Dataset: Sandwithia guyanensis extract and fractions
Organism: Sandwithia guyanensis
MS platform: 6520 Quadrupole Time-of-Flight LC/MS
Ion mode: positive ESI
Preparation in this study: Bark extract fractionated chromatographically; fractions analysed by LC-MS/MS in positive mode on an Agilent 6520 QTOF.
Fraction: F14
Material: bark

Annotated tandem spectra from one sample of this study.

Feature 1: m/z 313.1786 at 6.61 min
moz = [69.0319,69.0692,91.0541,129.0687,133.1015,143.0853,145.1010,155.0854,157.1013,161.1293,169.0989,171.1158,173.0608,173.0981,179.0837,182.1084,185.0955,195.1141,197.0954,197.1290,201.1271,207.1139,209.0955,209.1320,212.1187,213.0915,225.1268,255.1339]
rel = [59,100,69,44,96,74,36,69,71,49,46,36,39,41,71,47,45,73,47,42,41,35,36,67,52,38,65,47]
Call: Composition C20H25O3+; not identified further.
Peaks:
- 225.1268: C16H17O+ loss of C4H8O2
- 213.0915: C14H13O2+
- 209.1320: C16H17+
- 209.0955: C15H13O+
- 201.1271: C14H17O+
- 197.0954: C14H13O+
- 185.0955: C13H13O+
- 182.1084: C14H14+•
- 157.1013: C12H13+
- 155.0854: C12H11+
- 145.1010: C11H13+
- 143.0853: C11H11+
- 133.1015: C10H13+
- 91.0541: C7H7+
- 69.0692: C5H9+

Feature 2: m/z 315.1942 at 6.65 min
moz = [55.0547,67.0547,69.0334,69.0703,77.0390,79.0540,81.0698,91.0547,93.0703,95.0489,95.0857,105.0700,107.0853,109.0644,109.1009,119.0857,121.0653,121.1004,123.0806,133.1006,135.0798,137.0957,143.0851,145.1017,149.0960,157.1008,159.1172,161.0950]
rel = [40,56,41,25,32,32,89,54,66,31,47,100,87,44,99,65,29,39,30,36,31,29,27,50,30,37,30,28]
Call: Composition C20H27O3+; not identified further.
Peaks:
- 159.1172: C12H15+
- 157.1008: C12H13+
- 149.0960: C10H13O+
- 145.1017: C11H13+
- 143.0851: C11H11+
- 137.0957: C9H13O+
- 135.0798: C9H11O+
- 133.1006: C10H13+
- 123.0806: C8H11O+
- 121.1004: C9H13+
- 121.0653: C8H9O+
- 119.0857: C9H11+
- 109.1009: C8H13+
- 109.0644: C7H9O+
- 107.0853: C8H11+
- 105.0700: C8H9+
- 95.0857: C7H11+
- 95.0489: C6H7O+
- 93.0703: C7H9+
- 91.0547: C7H7+
- 81.0698: C6H9+
- 79.0540: C6H7+
- 77.0390: C6H5+
- 69.0703: C5H9+
- 69.0334: C4H5O+
- 67.0547: C5H7+
- 55.0547: C4H7+

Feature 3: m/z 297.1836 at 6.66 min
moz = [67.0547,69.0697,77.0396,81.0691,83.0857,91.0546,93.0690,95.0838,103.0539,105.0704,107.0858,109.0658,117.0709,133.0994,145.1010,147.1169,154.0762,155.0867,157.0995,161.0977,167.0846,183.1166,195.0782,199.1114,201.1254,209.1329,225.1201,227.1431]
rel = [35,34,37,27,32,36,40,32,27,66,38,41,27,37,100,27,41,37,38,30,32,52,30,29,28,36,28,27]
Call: Composition C20H25O2+; not identified further.
Peaks:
- 227.1431: C16H19O+ loss of C4H6O
- 209.1329: C16H17+ loss of C4H8O2
- 199.1114: C14H15O+ loss of C6H10O
- 183.1166: C14H15+
- 167.0846: C13H11+
- 147.1169: C11H15+
- 145.1010: C11H13+
- 117.0709: C9H9+
- 109.0658: C7H9O+
- 107.0858: C8H11+
- 105.0704: C8H9+
- 103.0539: C8H7+
- 93.0690: C7H9+
- 91.0546: C7H7+
- 83.0857: C6H11+
- 81.0691: C6H9+
- 69.0697: C5H9+
- 67.0547: C5H7+
Ranked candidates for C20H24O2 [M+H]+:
- Exemestane, C=C1CC2C(CCC3(C)C(=O)CCC23)C2(C)C=CC(=O)C=C12 (0.32)
- something else (0.68)

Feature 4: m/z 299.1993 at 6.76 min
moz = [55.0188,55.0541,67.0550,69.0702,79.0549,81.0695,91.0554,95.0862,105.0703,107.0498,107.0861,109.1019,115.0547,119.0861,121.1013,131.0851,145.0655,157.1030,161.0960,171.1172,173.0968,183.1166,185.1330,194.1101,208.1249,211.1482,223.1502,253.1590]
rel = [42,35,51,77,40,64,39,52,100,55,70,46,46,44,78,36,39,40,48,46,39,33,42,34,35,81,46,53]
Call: Composition C20H27O2+; not identified further.
Peaks:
- 253.1590: C18H21O+ loss of C2H6O
- 211.1482: C16H19+ loss of C4H8O2
- 208.1249: C16H16+•
- 185.1330: C14H17+
- 183.1166: C14H15+
- 173.0968: C12H13O+
- 171.1172: C13H15+
- 161.0960: C11H13O+
- 145.0655: C10H9O+
- 131.0851: C10H11+
- 121.1013: C9H13+
- 119.0861: C9H11+
- 115.0547: C9H7+
- 109.1019: C8H13+
- 107.0861: C8H11+
- 107.0498: C7H7O+
- 105.0703: C8H9+
- 95.0862: C7H11+
- 81.0695: C6H9+
- 79.0549: C6H7+
- 69.0702: C5H9+
- 67.0550: C5H7+
- 55.0541: C4H7+
- 55.0188: C3H3O+

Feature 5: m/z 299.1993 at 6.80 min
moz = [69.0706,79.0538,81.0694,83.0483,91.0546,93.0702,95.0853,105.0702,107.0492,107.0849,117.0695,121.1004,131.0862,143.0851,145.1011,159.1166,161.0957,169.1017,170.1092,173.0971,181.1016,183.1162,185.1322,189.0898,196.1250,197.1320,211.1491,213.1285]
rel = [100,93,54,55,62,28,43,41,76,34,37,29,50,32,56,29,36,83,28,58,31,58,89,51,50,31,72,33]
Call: Composition C20H27O2+; not identified further.
Peaks:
- 213.1285: C15H17O+ loss of C5H10O
- 211.1491: C16H19+ loss of C4H8O2
- 197.1320: C15H17+
- 196.1250: C15H16+•
- 185.1322: C14H17+
- 183.1162: C14H15+
- 181.1016: C14H13+
- 173.0971: C12H13O+
- 170.1092: C13H14+•
- 169.1017: C13H13+
- 161.0957: C11H13O+
- 159.1166: C12H15+
- 145.1011: C11H13+
- 143.0851: C11H11+
- 131.0862: C10H11+
- 121.1004: C9H13+
- 117.0695: C9H9+
- 107.0849: C8H11+
- 107.0492: C7H7O+
- 105.0702: C8H9+
- 95.0853: C7H11+
- 93.0702: C7H9+
- 91.0546: C7H7+
- 83.0483: C5H7O+
- 81.0694: C6H9+
- 79.0538: C6H7+
- 69.0706: C5H9+
